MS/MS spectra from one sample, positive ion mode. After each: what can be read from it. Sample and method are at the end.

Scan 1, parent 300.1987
130.085 = 2; 133.084 = 73 C6H13O3+; 151.095 = 2;
177.110 = 30; 195.120 = 7 C8H19O5+; 221.136 = 2;
239.146 = 8 C10H23O6+; 253.878 = 1; 283.172 = 100 C12H27O7+
Result: C12H26O7, seen as [M+NH4]+; assigned to Hexaethylene glycol, OCCOCCOCCOCCOCCOCCO. Confidence 0.98. RT = 137 s.
Ranked candidates for C12H26O7 [M+NH4]+: Hexaethylene glycol, OCCOCCOCCOCCOCCOCCO (0.98); none of these (0.02)

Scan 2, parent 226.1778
121.100 = 30 C9H13+; 131.084 = 57 C10H11+; 147.115 = 20 C11H15+;
149.131 = 26 C11H17+; 163.146 = 40 C12H19+; 173.130 = 100 C13H17+;
180.173 = 26 C12H22N+; 191.141 = 28 C13H19O+; 209.151 = 33 C13H21O2+;
226.176 = 66 C13H24NO2+ (precursor)
Result: Composition C13H24NO2+; not identified further. Confidence 1.00. RT = 659 s

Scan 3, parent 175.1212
133.074 = 1; 133.928 = 1; 145.074 = 1;
146.082 = 32 C9H10N2+•; 147.090 = 2 C9H11N2+; 151.939 = 1;
159.090 = 4 C10H11N2+; 160.098 = 10 C10H12N2+•; 175.121 = 100 C11H15N2+ (precursor)
Result: Ion C11H15N2+, likely [M+H]+ of C11H14N2; structure open. Confidence 0.91. RT = 569 s.
Ranked candidates: 6-methyl-2-propyl-1H-benzimidazole, CCCc1nc2ccc(C)cc2[nH]1 as [M+H]+ (0.19); 1-ethyl-2,3-dimethylbenzimidazol-3-ium, CCn1c(C)[n+](C)c2ccccc21 as [M]+ (0.03); none of these (0.78)

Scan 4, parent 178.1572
120.079 = 3 C8H10N+; 133.100 = 17 C10H13+; 134.095 = 2 C9H12N+;
136.110 = 2 C9H14N+; 148.110 = 1 C10H14N+; 160.110 = 1;
162.126 = 16 C11H16N+; 176.141 = 9; 178.157 = 100 C12H20N+ (precursor)
Result: Ion C12H20N+, likely [M+H]+ of C12H19N; structure open. Confidence 0.98. RT = 22 s.
Ranked candidates for C12H19N [M+H]+: 2,6-Diisopropylaniline, CC(C)c1cccc(C(C)C)c1N (0.31); none of these (0.69)

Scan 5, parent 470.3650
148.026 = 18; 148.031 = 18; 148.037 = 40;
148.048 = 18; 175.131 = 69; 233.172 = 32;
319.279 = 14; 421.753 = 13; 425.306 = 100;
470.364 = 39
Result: No confident match or formula. RT = 363 s

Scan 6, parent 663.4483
327.074 = 3; 383.136 = 14 C22H24O4P+; 439.198 = 45 C26H32O4P+;
495.260 = 100 C30H40O4P+; 551.323 = 57 C34H48O4P+; 607.385 = 49;
663.449 = 37 C42H64O4P+ (precursor)
Result: Neutral formula C42H63O4P ([M+H]+); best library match Tris(2,4-di-tert-butylphenyl)phosphate, SMILES CC(C)(C)c1cc(C(C)(C)C)ccc1OP(=O)(Oc1ccc(C(C)(C)C)cc1C(C)(C)C)Oc1ccc(C(C)(C)C)cc1C(C)(C)C. RT = 792 s

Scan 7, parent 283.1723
130.085 = 4; 133.084 = 100 C6H13O3+; 135.115 = 3;
151.094 = 5 C6H15O4+; 177.110 = 21 C8H17O4+; 195.120 = 6 C8H19O5+;
208.881 = 4; 231.896 = 4; 239.146 = 8 C10H23O6+;
283.172 = 30 C12H27O7+ (precursor)
Result: C12H26O7, seen as [M+H]+; assigned to Hexaethylene glycol, OCCOCCOCCOCCOCCOCCO. Confidence 0.93. RT = 137 s.
Ranked candidates for C12H26O7 [M+H]+: Hexaethylene glycol, OCCOCCOCCOCCOCCOCCO (0.93); none of these (0.07)

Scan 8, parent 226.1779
121.100 = 15 C9H13+; 124.111 = 9 C8H14N+; 140.994 = 13;
163.146 = 39 C12H19+; 173.130 = 11 C13H17+; 180.173 = 78 C12H22N+;
181.157 = 14 C12H21O+; 184.983 = 8; 198.183 = 15 C12H24NO+;
226.177 = 100 C13H24NO2+ (precursor)
Result: Composition C13H24NO2+; not identified further. Confidence 1.00. RT = 378 s

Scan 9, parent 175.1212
133.074 = 1; 145.074 = 1; 146.082 = 32 C9H10N2+•;
147.090 = 2 C9H11N2+; 159.090 = 4 C10H11N2+; 160.098 = 10 C10H12N2+•;
175.121 = 100 C11H15N2+ (precursor)
Result: Ion C11H15N2+, likely [M+H]+ of C11H14N2; structure open. Confidence 0.91. RT = 661 s.
Ranked candidates: 6-methyl-2-propyl-1H-benzimidazole, CCCc1nc2ccc(C)cc2[nH]1 as [M+H]+ (0.19); 1-ethyl-2,3-dimethylbenzimidazol-3-ium, CCn1c(C)[n+](C)c2ccccc21 as [M]+ (0.03); none of these (0.78)

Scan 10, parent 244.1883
121.100 = 6 C9H13+; 124.111 = 3; 163.146 = 18 C12H19+;
173.130 = 6 C13H17+; 180.172 = 33 C12H22N+; 181.157 = 8 C12H21O+;
198.183 = 9 C12H24NO+; 208.167 = 8 C13H22NO+; 226.177 = 100 C13H24NO2+;
227.161 = 3
Result: Ion C13H26NO3+, likely [M+H]+ of C13H25NO3; structure open. Likely class: Fatty Acyls. Confidence 0.96. RT = 378 s.
Ranked candidates for C13H25NO3 [M+H]+: 13-amino-13-oxotridecanoic acid, NC(=O)CCCCCCCCCCCC(=O)O (in silico) (0.21); none of these (0.79)

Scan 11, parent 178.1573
120.079 = 3 C8H10N+; 133.100 = 18 C10H13+; 134.095 = 1 C9H12N+;
136.111 = 2 C9H14N+; 148.110 = 1 C10H14N+; 160.110 = 1;
162.126 = 16 C11H16N+; 176.141 = 9; 178.157 = 100 C12H20N+ (precursor)
Result: Ion C12H20N+, likely [M+H]+ of C12H19N; structure open. Likely class: Benzene and substituted derivatives. Confidence 0.98. RT = 80 s.
Ranked candidates for C12H19N [M+H]+: 2,6-Diisopropylaniline, CC(C)c1cccc(C(C)C)c1N (0.31); none of these (0.69)

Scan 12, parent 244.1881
121.100 = 36 C9H13+; 125.095 = 8 C8H13O+; 148.035 = 8;
163.146 = 100 C12H19+; 181.156 = 71 C12H21O+; 198.183 = 12 C12H24NO+;
209.151 = 7 C13H21O2+; 226.177 = 14 C13H24NO2+; 227.161 = 8 C13H23O3+;
244.188 = 9 C13H26NO3+ (precursor)
Result: Composition C13H26NO3+; not identified further. Confidence 1.00. RT = 663 s

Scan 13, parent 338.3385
121.100 = 11 C9H13+; 123.115 = 5 C9H15+; 128.105 = 8 C7H14NO+;
135.115 = 15 C10H15+; 139.110 = 6 C9H15O+; 149.131 = 13 C11H17+;
163.146 = 8 C12H19+; 303.301 = 28 C22H39+; 321.311 = 33 C22H41O+;
338.338 = 100 C22H44NO+ (precursor)
Result: C22H43NO, seen as [M+H]+: FA 22:1 amide. The chain is known only by its carbons and double bonds. RT = 651 s

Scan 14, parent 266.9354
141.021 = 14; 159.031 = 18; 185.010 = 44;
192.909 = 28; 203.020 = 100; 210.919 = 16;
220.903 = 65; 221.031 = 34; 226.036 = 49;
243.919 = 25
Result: Unassigned. RT = 353 s

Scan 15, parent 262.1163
149.033 = 12 C7H5N2O2+; 173.105 = 4 C11H13N2+; 174.064 = 4 C9H8N3O+;
199.084 = 5 C12H11N2O+; 202.059 = 18 C10H8N3O2+; 216.111 = 4 C12H14N3O+;
217.095 = 44 C12H13N2O2+; 220.069 = 23 C10H10N3O3+; 234.121 = 17 C12H16N3O2+;
262.116 = 100 C13H16N3O3+ (precursor)
Result: Putatively Imazapyr (C13H15N3O3, [M+H]+): CC(C)C1(C)N=C(c2ncccc2C(=O)O)NC1=O. RT = 195 s

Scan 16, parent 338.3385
121.100 = 8 C9H13+; 128.106 = 7 C7H14NO+; 135.115 = 13 C10H15+;
142.121 = 6 C8H16NO+; 149.131 = 13 C11H17+; 163.146 = 8 C12H19+;
177.162 = 6 C13H21+; 303.301 = 29 C22H39+; 321.311 = 38 C22H41O+;
338.338 = 100 C22H44NO+ (precursor)
Result: C22H43NO, seen as [M+H]+: FA 22:1 amide. RT = 725 s

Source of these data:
Mass spectrometer: Orbitrap Fusion
Study design: Interlaboratory comparison of LC-MS analysis of marine dissolved organic matter and algal extracts. Samples include an algal extract, a marine DOM sample and dilutions of the algal extract in the marine DOM matrix, measured in positive mode.
Sample: run type: blank; method: positive mode MS2, Orbitrap Fusion
Title: DOM Interlab-LCMS 2021 - lab20
